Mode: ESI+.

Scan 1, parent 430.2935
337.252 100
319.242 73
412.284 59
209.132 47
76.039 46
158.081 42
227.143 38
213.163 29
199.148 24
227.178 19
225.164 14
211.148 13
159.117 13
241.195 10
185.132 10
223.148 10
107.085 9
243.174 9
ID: glycocholic acid, C26H43NO6, [M+H-2H2O]+, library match (level 2). SMILES CC(CCC(=O)NCC(=O)O)C1CCC2C3C(O)CC4CC(O)CCC4(C)C3CC(O)C12C. RT 5.0 min.
Peak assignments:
76.039 C2H6NO2+
107.085 C8H11+
158.081 C7H12NO3+ from *C(C)CCC(=O)NCC(=O)O
159.117 C12H15+
185.132 C14H17+
199.148 C15H19+
209.132 C16H17+
211.148 C16H19+
213.163 C16H21+
223.148 C17H19+
225.164 C17H21+
227.143 C16H19O+
227.178 C17H23+
241.195 C18H25+
243.174 C17H23O+
319.242 C24H31+
337.252 C24H33O+
412.284 C26H38NO3+

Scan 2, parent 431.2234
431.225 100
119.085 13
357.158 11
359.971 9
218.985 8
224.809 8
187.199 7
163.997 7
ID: No confident match or formula. RT 5.2 min.

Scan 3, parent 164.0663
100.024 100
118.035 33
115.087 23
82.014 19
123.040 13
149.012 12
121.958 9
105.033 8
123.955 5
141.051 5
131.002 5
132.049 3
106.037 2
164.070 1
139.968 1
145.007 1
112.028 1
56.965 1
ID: Unknown. RT 4.4 min.

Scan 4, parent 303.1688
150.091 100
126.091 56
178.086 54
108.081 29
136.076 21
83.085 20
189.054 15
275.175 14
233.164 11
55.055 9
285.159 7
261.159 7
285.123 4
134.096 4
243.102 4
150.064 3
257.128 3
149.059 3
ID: Ion formula C17H23N2O3+; adduct and structure open. (p = 0.99). RT 4.2 min.
Peak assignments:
55.055 C4H7+
83.085 C6H11+
108.081 C7H10N+
126.091 C7H12NO+
136.076 C8H10NO+
150.091 C9H12NO+
178.086 C10H12NO2+
189.054 C11H9O3+
233.164 C14H21N2O+
261.159 C15H21N2O2+
275.175 C16H23N2O2+
285.159 C17H21N2O2+

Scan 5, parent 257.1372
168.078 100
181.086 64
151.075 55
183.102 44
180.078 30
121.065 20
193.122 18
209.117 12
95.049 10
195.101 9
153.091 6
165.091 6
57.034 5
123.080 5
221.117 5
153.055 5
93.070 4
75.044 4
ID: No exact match. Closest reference: Guaifenesin, COc1ccccc1OCC(O)CO ([M+H]+ 199.0965), shifted by +58.0419 (+C3H6O). Likely C13H20O5, observed as [M+H]+. The scaffold is a hypothesis. RT 4.6 min.
Peak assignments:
57.034 C3H5O+
75.044 C3H7O2+
93.070 C7H9+
95.049 C6H7O+
121.065 C8H9O+
123.080 C8H11O+
151.075 C9H11O2+
153.091 C9H13O2+
165.091 C10H13O2+
168.078 C9H12O3+•
180.078 C10H12O3+•
181.086 C10H13O3+
183.102 C10H15O3+
193.122 C12H17O2+
195.101 C11H15O3+
209.117 C12H17O3+
221.117 C13H17O3+

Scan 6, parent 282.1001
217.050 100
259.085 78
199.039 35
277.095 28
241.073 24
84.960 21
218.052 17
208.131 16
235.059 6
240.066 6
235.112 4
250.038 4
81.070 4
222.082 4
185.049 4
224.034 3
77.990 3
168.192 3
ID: Unassigned. RT 4.3 min.

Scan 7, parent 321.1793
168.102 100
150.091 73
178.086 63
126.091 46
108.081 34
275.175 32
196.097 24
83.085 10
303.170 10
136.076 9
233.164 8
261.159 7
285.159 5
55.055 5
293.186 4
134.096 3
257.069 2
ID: Ion C17H25N2O4+, likely [M+H]+ of C17H24N2O4; structure open. (p = 0.92). RT 4.2 min.
Peak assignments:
55.055 C4H7+
83.085 C6H11+
108.081 C7H10N+
126.091 C7H12NO+
136.076 C8H10NO+
150.091 C9H12NO+
168.102 C9H14NO2+
178.086 C10H12NO2+
196.097 C10H14NO3+
233.164 C14H21N2O+
261.159 C15H21N2O2+
275.175 C16H23N2O2+
285.159 C17H21N2O2+
303.170 C17H23N2O3+

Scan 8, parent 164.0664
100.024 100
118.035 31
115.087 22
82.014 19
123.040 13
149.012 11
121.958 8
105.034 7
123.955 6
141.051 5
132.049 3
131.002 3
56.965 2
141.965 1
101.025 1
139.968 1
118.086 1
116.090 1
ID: No annotation. RT 4.7 min.

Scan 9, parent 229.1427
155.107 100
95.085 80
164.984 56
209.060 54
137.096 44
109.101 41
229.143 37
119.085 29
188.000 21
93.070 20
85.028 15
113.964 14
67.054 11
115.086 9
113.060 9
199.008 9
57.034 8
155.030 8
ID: Ion C12H21O4+, likely [M+H]+ of C12H20O4; structure open. (p = 0.93). RT 4.5 min.
Peak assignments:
57.034 C3H5O+
67.054 C5H7+
85.028 C4H5O2+
93.070 C7H9+
95.085 C7H11+
109.101 C8H13+
113.060 C6H9O2+
119.085 C9H11+
137.096 C9H13O+
155.107 C9H15O2+
229.143 C12H21O4+ precursor

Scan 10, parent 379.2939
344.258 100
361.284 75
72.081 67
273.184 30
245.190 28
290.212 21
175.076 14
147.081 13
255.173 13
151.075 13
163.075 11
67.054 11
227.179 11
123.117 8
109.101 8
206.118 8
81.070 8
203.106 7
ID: Ion C22H39N2O3+, likely [M+H]+ of C22H38N2O3; structure open. (p = 0.88). RT 4.9 min.
Peak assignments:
67.054 C5H7+
72.081 C4H10N+
81.070 C6H9+
109.101 C8H13+
123.117 C9H15+
147.081 C10H11O+
151.075 C9H11O2+
163.075 C10H11O2+
175.076 C11H11O2+
203.106 C13H15O2+
206.118 C12H16NO2+
245.190 C17H25O+
290.212 C18H28NO2+
344.258 C22H34NO2+
361.284 C22H37N2O2+

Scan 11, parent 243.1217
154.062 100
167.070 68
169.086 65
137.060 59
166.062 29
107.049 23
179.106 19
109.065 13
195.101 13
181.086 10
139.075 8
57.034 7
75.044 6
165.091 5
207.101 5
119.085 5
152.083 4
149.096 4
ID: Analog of Guaifenesin (COc1ccccc1OCC(O)CO); mass difference +44.0262, +C2H4O. Formula C12H18O5, [M+H]+. The link is tentative. RT 4.2 min.
Peak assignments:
57.034 C3H5O+
75.044 C3H7O2+
107.049 C7H7O+
109.065 C7H9O+
137.060 C8H9O2+
139.075 C8H11O2+
149.096 C10H13O+
154.062 C8H10O3+•
165.091 C10H13O2+
166.062 C9H10O3+•
167.070 C9H11O3+
169.086 C9H13O3+
179.106 C11H15O2+
181.086 C10H13O3+
195.101 C11H15O3+
207.101 C12H15O3+

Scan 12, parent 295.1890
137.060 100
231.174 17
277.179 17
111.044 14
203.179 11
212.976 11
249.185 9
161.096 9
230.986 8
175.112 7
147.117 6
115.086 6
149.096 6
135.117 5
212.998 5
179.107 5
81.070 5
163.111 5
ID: Ion formula C17H27O4+; adduct and structure open. (p = 0.99). RT 5.3 min.
Peak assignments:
81.070 C6H9+
111.044 C6H7O2+
135.117 C10H15+
137.060 C8H9O2+
147.117 C11H15+
149.096 C10H13O+
161.096 C11H13O+
163.111 C11H15O+
175.112 C12H15O+
179.107 C11H15O2+
203.179 C15H23+
231.174 C16H23O+
249.185 C16H25O2+
277.179 C17H25O3+

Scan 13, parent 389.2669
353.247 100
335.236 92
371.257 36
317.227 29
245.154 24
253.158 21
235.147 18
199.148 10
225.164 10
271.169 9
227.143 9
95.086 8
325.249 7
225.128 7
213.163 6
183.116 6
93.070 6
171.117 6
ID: Ion formula C24H37O4+; adduct and structure open. Likely class: Steroids and steroid derivatives. (p = 1.00). RT 5.2 min.
Peak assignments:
93.070 C7H9+
95.086 C7H11+
171.117 C13H15+
183.116 C14H15+
199.148 C15H19+
213.163 C16H21+
225.164 C17H21+
227.143 C16H19O+
245.154 C16H21O2+
271.169 C18H23O2+
317.227 C24H29+
335.236 C24H31O+
353.247 C24H33O2+
371.257 C24H35O3+

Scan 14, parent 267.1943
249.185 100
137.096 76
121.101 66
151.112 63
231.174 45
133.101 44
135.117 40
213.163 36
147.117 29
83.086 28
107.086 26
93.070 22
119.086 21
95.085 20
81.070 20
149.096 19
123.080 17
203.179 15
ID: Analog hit: FA 18:2;O3 | [M+H-2H2O]+ | delta -26.0157 | -C2H2. That gives C16H27O3+. The link is tentative. RT 5.0 min.
Peak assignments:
81.070 C6H9+
83.086 C6H11+
93.070 C7H9+
95.085 C7H11+
107.086 C8H11+
119.086 C9H11+
121.101 C9H13+
123.080 C8H11O+
133.101 C10H13+
135.117 C10H15+
137.096 C9H13O+
147.117 C11H15+
149.096 C10H13O+
151.112 C10H15O+
203.179 C15H23+
213.163 C16H21+
231.174 C16H23O+
249.185 C16H25O2+

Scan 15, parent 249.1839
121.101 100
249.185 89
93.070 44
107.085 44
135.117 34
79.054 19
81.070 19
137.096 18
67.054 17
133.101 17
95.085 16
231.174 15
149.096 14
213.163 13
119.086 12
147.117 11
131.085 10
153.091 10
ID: Ion formula C16H25O2+; adduct and structure open. (p = 1.00). RT 5.0 min.
Peak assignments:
67.054 C5H7+
79.054 C6H7+
81.070 C6H9+
93.070 C7H9+
95.085 C7H11+
107.085 C8H11+
119.086 C9H11+
121.101 C9H13+
131.085 C10H11+
133.101 C10H13+
135.117 C10H15+
137.096 C9H13O+
147.117 C11H15+
149.096 C10H13O+
153.091 C9H13O2+
213.163 C16H21+
231.174 C16H23O+
249.185 C16H25O2+ precursor

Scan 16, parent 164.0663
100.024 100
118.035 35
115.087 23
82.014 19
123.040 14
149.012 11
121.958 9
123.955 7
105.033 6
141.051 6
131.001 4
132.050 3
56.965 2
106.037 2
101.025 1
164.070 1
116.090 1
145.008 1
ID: Unassigned. RT 4.5 min.

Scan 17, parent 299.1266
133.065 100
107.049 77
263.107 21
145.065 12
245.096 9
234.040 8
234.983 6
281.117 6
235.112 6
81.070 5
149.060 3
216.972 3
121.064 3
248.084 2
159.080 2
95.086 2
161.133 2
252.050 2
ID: C18H18O4, seen as [M+H]+. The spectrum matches Enterolactone, Oc1cccc(CC2COC(=O)C2Cc2cccc(O)c2)c1 (MSI level 2). RT 4.9 min.
Peak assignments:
107.049 C7H7O+ from *Cc1cccc(O)c1
121.064 C8H9O+
133.065 C9H9O+
145.065 C10H9O+
149.060 C9H9O2+
159.080 C11H11O+
235.112 C17H15O+
245.096 C18H13O+
263.107 C18H15O2+
281.117 C18H17O3+

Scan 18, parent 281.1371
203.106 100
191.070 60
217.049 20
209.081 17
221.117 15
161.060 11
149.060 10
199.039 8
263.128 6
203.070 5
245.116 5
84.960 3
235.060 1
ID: Ion C15H21O5+, likely [M+H]+ of C15H20O5; structure open. (p = 0.98). RT 4.3 min.
Peak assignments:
149.060 C9H9O2+
161.060 C10H9O2+
191.070 C11H11O3+
203.070 C12H11O3+
203.106 C13H15O2+
209.081 C11H13O4+
221.117 C13H17O3+
245.116 C15H17O3+
263.128 C15H19O4+

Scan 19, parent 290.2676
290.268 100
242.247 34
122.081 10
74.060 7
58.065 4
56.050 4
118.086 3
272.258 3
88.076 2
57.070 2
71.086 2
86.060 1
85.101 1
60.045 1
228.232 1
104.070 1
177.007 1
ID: Ion C16H36NO3+, likely [M+H]+ of C16H35NO3; structure open. Likely class: Organonitrogen compounds. (p = 0.90). RT 5.3 min.
Peak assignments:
56.050 C3H6N+
57.070 C4H9+
58.065 C3H8N+
71.086 C5H11+
74.060 C3H8NO+
86.060 C4H8NO+
88.076 C4H10NO+
118.086 C5H12NO2+
122.081 C4H12NO3+
242.247 C15H32NO+
272.258 C16H34NO2+
290.268 C16H36NO3+ precursor
Candidates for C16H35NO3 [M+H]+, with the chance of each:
N,N-bis(2-hydroxyethyl)dodecan-1-amine oxide, CCCCCCCCCCCC[N+]([O-])(CCO)CCO, p=0.49
other, p=0.51

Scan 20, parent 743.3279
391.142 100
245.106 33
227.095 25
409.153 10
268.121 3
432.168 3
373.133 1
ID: No confident match or formula. RT 4.4 min.

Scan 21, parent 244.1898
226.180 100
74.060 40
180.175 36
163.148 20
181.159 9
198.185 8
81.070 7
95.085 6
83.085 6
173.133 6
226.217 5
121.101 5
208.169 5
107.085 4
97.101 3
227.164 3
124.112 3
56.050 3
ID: Ion C13H26NO3+, likely [M+H]+ of C13H25NO3; structure open. (p = 0.97). RT 4.8 min.
Peak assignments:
74.060 C3H8NO+
81.070 C6H9+
83.085 C6H11+
95.085 C7H11+
107.085 C8H11+
121.101 C9H13+
163.148 C12H19+
173.133 C13H17+
180.175 C12H22N+
181.159 C12H21O+
198.185 C12H24NO+
208.169 C13H22NO+
226.180 C13H24NO2+
Candidates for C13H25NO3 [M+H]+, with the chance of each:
13-amino-13-oxotridecanoic acid, NC(=O)CCCCCCCCCCCC(=O)O (in silico), p=0.21
other, p=0.79

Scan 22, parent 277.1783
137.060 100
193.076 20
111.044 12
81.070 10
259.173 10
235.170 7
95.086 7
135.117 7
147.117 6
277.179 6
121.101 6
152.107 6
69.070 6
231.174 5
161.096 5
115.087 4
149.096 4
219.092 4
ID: Ion formula C17H25O3+; adduct and structure open. (p = 1.00). RT 5.3 min.
Peak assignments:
69.070 C5H9+
81.070 C6H9+
95.086 C7H11+
111.044 C6H7O2+
121.101 C9H13+
135.117 C10H15+
137.060 C8H9O2+
147.117 C11H15+
149.096 C10H13O+
161.096 C11H13O+
231.174 C16H23O+
235.170 C15H23O2+
277.179 C17H25O3+ precursor

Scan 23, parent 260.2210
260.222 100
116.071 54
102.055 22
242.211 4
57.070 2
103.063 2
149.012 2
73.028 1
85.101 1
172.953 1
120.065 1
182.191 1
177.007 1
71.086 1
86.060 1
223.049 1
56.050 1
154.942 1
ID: Ion C14H30NO3+, likely [M+H]+ of C14H29NO3; structure open. (p = 0.90). RT 4.8 min.
Peak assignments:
102.055 C4H8NO2+
116.071 C5H10NO2+
242.211 C14H28NO2+
260.222 C14H30NO3+ precursor

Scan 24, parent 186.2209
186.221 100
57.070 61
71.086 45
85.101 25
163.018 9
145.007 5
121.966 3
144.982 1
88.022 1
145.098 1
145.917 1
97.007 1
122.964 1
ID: Ion formula C12H28N+; adduct and structure open. Likely class: Organonitrogen compounds. (p = 1.00). RT 5.4 min.
Peak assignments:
57.070 C4H9+
71.086 C5H11+
85.101 C6H13+
186.221 C12H28N+ precursor

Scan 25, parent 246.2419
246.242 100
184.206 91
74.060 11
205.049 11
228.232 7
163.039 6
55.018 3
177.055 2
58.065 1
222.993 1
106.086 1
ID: Ion C14H32NO2+, likely [M+H]+ of C14H31NO2; structure open. (p = 0.93). RT 4.8 min.
Peak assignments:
74.060 C3H8NO+
184.206 C12H26N+
228.232 C14H30NO+
246.242 C14H32NO2+ precursor

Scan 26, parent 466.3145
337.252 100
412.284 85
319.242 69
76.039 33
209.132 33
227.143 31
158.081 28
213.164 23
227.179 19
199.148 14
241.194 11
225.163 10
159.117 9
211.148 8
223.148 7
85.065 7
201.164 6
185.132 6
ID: glycocholic acid, C26H43NO6, [M+H]+, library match (level 2). SMILES CC(CCC(=O)NCC(=O)O)C1CCC2C3C(O)CC4CC(O)CCC4(C)C3CC(O)C12C. RT 5.0 min.
Peak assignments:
76.039 C2H6NO2+
85.065 C5H9O+
158.081 C7H12NO3+ from *C(C)CCC(=O)NCC(=O)O
159.117 C12H15+
185.132 C14H17+
199.148 C15H19+
201.164 C15H21+
209.132 C16H17+
211.148 C16H19+
213.164 C16H21+
223.148 C17H19+
225.163 C17H21+
227.143 C16H19O+
227.179 C17H23+
241.194 C18H25+
319.242 C24H31+
337.252 C24H33O+
412.284 C26H38NO3+

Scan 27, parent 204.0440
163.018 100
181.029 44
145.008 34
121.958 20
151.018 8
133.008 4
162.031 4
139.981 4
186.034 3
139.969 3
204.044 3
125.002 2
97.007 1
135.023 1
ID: Not annotated. RT 4.2 min.

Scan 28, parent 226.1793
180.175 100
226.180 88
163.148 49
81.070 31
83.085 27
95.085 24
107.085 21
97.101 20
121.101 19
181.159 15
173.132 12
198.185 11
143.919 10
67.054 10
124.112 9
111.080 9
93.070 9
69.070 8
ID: Ion formula C13H24NO2+; adduct and structure open. (p = 1.00). RT 4.8 min.
Peak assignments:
67.054 C5H7+
69.070 C5H9+
81.070 C6H9+
83.085 C6H11+
93.070 C7H9+
95.085 C7H11+
97.101 C7H13+
107.085 C8H11+
111.080 C7H11O+
121.101 C9H13+
124.112 C8H14N+
163.148 C12H19+
173.132 C13H17+
180.175 C12H22N+
181.159 C12H21O+
198.185 C12H24NO+
226.180 C13H24NO2+ precursor

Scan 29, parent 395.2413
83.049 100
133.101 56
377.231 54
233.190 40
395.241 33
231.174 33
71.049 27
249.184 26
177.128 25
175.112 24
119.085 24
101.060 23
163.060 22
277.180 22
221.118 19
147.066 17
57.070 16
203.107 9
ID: Ion formula C22H35O6+; adduct and structure open. (p = 0.97). RT 5.4 min.
Peak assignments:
57.070 C4H9+
71.049 C4H7O+
83.049 C5H7O+
101.060 C5H9O2+
119.085 C9H11+
133.101 C10H13+
147.066 C6H11O4+
163.060 C6H11O5+
175.112 C12H15O+
177.128 C12H17O+
203.107 C13H15O2+
221.118 C13H17O3+
231.174 C16H23O+
233.190 C16H25O+
249.184 C16H25O2+
277.180 C17H25O3+
377.231 C22H33O5+
395.241 C22H35O6+ precursor

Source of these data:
Species: Pan troglodytes
Acquired on: Q Exactive
Preparation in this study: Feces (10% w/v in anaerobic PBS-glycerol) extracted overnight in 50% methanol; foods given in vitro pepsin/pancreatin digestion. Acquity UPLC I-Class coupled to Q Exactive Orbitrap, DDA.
Material: feces
Extract: 50% methanol
Method: LC-MS/MS, Q Exactive, DDA
Project: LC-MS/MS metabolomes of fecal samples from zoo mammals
Keywords: Feces
